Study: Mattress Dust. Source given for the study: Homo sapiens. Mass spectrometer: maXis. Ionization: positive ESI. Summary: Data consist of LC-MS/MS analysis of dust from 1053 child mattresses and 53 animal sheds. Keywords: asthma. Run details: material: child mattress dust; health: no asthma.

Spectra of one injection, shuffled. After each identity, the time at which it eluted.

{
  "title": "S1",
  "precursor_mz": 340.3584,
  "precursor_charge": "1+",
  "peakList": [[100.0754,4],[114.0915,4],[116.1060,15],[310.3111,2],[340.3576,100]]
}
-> Ion formula C22H46NO+; adduct and structure open. Eluted at 8.5 min.
Annotated peaks: 340.3576 precursor; 310.3111 C20H40NO+ (loss of C2H6); 116.1060 C6H14NO+; 114.0915 C6H12NO+; 100.0754 C5H10NO+
Chance of each structure: 4-ethyl-4-hexadecylmorpholin-4-ium, CCCCCCCCCCCCCCCC[N+]1(CC)CCOCC1 as [M]+, p=0.30; N,N-dimethylicosanamide, CCCCCCCCCCCCCCCCCCCC(=O)N(C)C as [M+H]+, p=0.04; not listed, p=0.66

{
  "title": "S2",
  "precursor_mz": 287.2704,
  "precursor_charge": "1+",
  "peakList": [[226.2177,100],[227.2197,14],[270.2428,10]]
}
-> C16H35N2O2+; most likely C16H34N2O2 as [M+H]+. No structure assigned. Eluted at 6.1 min.
Annotated peaks: 270.2428 C16H32NO2+ (loss of NH3); 226.2177 C14H28NO+ (loss of C2H7NO)
Chance of each structure for C16H34N2O2 [M+H]+: N-[2-(2-hydroxyethylamino)ethyl]dodecanamide, CCCCCCCCCCCC(=O)NCCNCCO, p=0.47; N-(2-aminoethyl)-N-(2-hydroxyethyl)dodecanamide, CCCCCCCCCCCC(=O)N(CCN)CCO, p=0.05; not listed, p=0.48

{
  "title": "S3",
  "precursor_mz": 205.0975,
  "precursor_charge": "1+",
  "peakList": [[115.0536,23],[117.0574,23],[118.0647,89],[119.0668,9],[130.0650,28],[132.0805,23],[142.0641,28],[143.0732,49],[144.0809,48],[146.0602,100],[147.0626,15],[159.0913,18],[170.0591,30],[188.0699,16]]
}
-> Neutral formula C11H12N2O2 ([M+H]+); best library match Tryptophan, SMILES NC(Cc1c[nH]c2ccccc12)C(=O)O. Eluted at 2.8 min.
Annotated peaks: 188.0699 C11H10NO2+ (loss of NH3); 170.0591 C11H8NO+ (loss of H2O + NH3); 159.0913 C10H11N2+ tryptophan immonium; 146.0602 C9H8NO+ (loss of C2H5NO); 144.0809 C10H10N+ (loss of CH3NO2); 142.0641 C10H8N+ (loss of CH5NO2); 132.0805 C9H10N+ (loss of C2H3NO2); 130.0650 C9H8N+ indolylmethyl (quinolinium); 118.0647 C8H8N+ (loss of C3H5NO2); 115.0536 C9H7+ (loss of C2H6N2O2)

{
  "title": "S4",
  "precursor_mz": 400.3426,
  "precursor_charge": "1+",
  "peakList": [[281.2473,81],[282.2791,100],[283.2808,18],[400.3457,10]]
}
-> Ion formula C23H46NO4+; adduct and structure open. Eluted at 7.7 min.
Annotated peaks: 400.3457 precursor; 282.2791 C18H36NO+ (loss of C5H10O3); 281.2473 C18H33O2+ (loss of C5H13NO2)
Chance of each structure for C23H46NO4 [M]+: 2-[(3S)-3-acetyloxyhexadecanoyl]oxyethyl-trimethylazanium, CCCCCCCCCCCCCC(CC(=O)OCC[N+](C)(C)C)OC(C)=O, p=0.40; not listed, p=0.60

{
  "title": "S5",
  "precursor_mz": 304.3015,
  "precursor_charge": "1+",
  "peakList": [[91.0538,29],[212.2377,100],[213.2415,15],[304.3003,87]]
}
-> Benzododecinium, CCCCCCCCCCCC[N+](C)(C)Cc1ccccc1 or a close isomer (C21H38N, [M]+). Eluted at 7.7 min.
Annotated peaks: 304.3003 precursor; 212.2377 C14H30N+ (loss of C7H8); 91.0538 C7H7+
Chance of each structure for C21H38N [M]+: Benzododecinium, CCCCCCCCCCCC[N+](C)(C)Cc1ccccc1, p=0.97; not listed, p=0.03

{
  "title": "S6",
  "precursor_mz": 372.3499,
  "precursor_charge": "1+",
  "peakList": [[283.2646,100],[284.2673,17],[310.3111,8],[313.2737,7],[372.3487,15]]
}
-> Ion formula C22H46NO3+; adduct and structure open. Eluted at 8.4 min.
Annotated peaks: 372.3487 precursor; 313.2737 C19H37O3+ (loss of C3H9N); 310.3111 C20H40NO+ (loss of C2H6O2); 283.2646 C18H35O2+ (loss of C4H11NO)

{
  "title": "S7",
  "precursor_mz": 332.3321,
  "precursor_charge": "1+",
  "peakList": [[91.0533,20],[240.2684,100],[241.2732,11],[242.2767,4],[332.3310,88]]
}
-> Benzyl-dimethyl-tetradecylammonium, CCCCCCCCCCCCCC[N+](C)(C)Cc1ccccc1 or a close isomer (C23H42N, [M]+). Class: Benzene and substituted derivatives. Eluted at 8.4 min.
Annotated peaks: 332.3310 precursor; 240.2684 C16H34N+ (loss of C7H8); 91.0533 C7H7+
Chance of each structure for C23H42N [M]+: Benzyl-dimethyl-tetradecylammonium, CCCCCCCCCCCCCC[N+](C)(C)Cc1ccccc1, p=0.97; not listed, p=0.03

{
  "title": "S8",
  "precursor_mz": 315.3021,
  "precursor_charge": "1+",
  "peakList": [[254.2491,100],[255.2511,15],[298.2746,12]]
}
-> C18H39N2O2+; most likely C18H38N2O2 as [M+H]+. No structure assigned. Eluted at 6.9 min.
Annotated peaks: 298.2746 C18H36NO2+ (loss of NH3); 254.2491 C16H32NO+ (loss of C2H7NO)
Chance of each structure for C18H38N2O2 [M+H]+: N-[2-(2-hydroxyethylamino)ethyl]tetradecanamide, CCCCCCCCCCCCCC(=O)NCCNCCO, p=0.30; N-(2-aminoethyl)-N-(2-hydroxyethyl)tetradecanamide, CCCCCCCCCCCCCC(=O)N(CCN)CCO, p=0.07; not listed, p=0.63

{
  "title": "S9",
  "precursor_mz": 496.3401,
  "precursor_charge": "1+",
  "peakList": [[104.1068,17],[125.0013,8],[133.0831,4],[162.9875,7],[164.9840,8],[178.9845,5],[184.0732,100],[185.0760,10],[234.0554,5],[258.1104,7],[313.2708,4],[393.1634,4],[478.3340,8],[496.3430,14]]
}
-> LPC 16:0, C24H50NO7P, [M+H]+; lysophosphatidylcholine by its class-specific fragments. Branching and the place of the chain on the backbone are not determined. Eluted at 7.9 min.
Annotated peaks: 496.3430 precursor; 478.3340 C24H49NO6P+ (loss of H2O); 313.2708 C19H37O3+ (loss of C5H14NO4P); 184.0732 C5H15NO4P+; 125.0013 C2H6O4P+; 104.1068 C5H14NO+

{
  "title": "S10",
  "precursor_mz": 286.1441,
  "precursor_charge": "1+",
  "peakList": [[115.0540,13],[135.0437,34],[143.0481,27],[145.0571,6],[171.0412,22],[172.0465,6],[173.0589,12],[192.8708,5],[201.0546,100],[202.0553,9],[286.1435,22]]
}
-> [M+H]+ of Piperine (C17H19NO3); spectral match. N1(C(=O)C=CC=Cc2ccc3c(c2)OCO3)CCCCC1. Eluted at 6.7 min.
Annotated peaks: 286.1435 precursor; 201.0546 C12H9O3+ (loss of C5H11N); 173.0589 C11H9O2+ (loss of C6H11NO); 143.0481 C10H7O+ (loss of C7H13NO2); 135.0437 C8H7O2+ (loss of C9H13NO); 115.0540 C9H7+ (loss of C8H13NO3)
